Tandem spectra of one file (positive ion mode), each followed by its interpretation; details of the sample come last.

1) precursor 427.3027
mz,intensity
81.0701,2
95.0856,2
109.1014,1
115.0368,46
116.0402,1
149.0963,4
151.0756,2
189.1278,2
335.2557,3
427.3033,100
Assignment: Likely formula C22H44O6 ([M+Na]+, ion C22H44NaO6+). Retention time: 5.2 min.
Annotated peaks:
- 115.0368 = C3H8NaO3+
- 149.0963 = C10H13O+
- 151.0756 = C9H11O2+
- 189.1278 = C13H17O+
- 335.2557 = C19H36NaO3+ loss of C3H8O3
- 427.3033 = C22H44NaO6+ precursor

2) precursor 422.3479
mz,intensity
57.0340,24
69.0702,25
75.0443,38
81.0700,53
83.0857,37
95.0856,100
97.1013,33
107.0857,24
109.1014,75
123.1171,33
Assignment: Likely formula C22H44O6 ([M+NH4]+, ion C22H48NO6+). Another ion of the same compound would help confirm this. Retention time: 5.2 min.
Annotated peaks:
- 57.0340 = C3H5O+
- 69.0702 = C5H9+
- 75.0443 = C3H7O2+
- 81.0700 = C6H9+
- 83.0857 = C6H11+
- 95.0856 = C7H11+
- 97.1013 = C7H13+
- 107.0857 = C8H11+
- 109.1014 = C8H13+
- 123.1171 = C9H15+

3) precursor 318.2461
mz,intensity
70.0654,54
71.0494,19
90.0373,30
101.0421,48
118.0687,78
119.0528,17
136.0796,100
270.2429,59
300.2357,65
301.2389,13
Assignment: Likely formula C17H35NO2S ([M+H]+, ion C17H36NO2S+). Retention time: 5.2 min.
Annotated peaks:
- 70.0654 = C4H8N+
- 71.0494 = C4H7O+
- 90.0373 = C3H8NS+
- 101.0421 = C5H9S+
- 118.0687 = C5H12NS+
- 119.0528 = C5H11OS+
- 136.0796 = C5H14NOS+
- 270.2429 = C16H32NO2+ loss of CH4S
- 300.2357 = C17H34NOS+ loss of H2O
Structure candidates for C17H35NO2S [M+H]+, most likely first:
- N-(1-hydroxy-4-methylsulfanylbutan-2-yl)dodecanamide, CCCCCCCCCCCC(=O)NC(CO)CCSC 0.23
- none of these 0.77

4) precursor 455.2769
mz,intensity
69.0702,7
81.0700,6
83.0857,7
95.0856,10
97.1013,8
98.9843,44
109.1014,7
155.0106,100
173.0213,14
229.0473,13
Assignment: Composition C21H44O8P+; not identified further. Likely class: Glycerophospholipids. Retention time: 5.2 min.
Annotated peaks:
- 69.0702 = C5H9+
- 81.0700 = C6H9+
- 83.0857 = C6H11+
- 95.0856 = C7H11+
- 97.1013 = C7H13+
- 98.9843 = H4O4P+
- 109.1014 = C8H13+
- 155.0106 = C3H8O5P+
- 173.0213 = C3H10O6P+
- 229.0473 = C6H14O7P+

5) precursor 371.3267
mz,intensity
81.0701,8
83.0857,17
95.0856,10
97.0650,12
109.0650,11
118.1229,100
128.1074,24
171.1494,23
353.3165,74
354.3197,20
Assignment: Tentative composition C21H43N2O3+. Retention time: 5.2 min.
Annotated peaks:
- 81.0701 = C6H9+
- 83.0857 = C6H11+
- 95.0856 = C7H11+
- 97.0650 = C6H9O+
- 109.0650 = C7H9O+
- 118.1229 = C6H16NO+
- 128.1074 = C7H14NO+
- 171.1494 = C9H19N2O+
- 353.3165 = C21H41N2O2+ loss of H2O

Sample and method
Sample origin: Mus musculus
Acquired on: Q-Exactive
Preparation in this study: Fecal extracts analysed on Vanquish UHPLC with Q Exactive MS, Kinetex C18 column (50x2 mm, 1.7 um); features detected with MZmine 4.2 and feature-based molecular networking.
Material: feces
Genotype: Apoe knockout
Data set: ApoEKO IHC mousegut
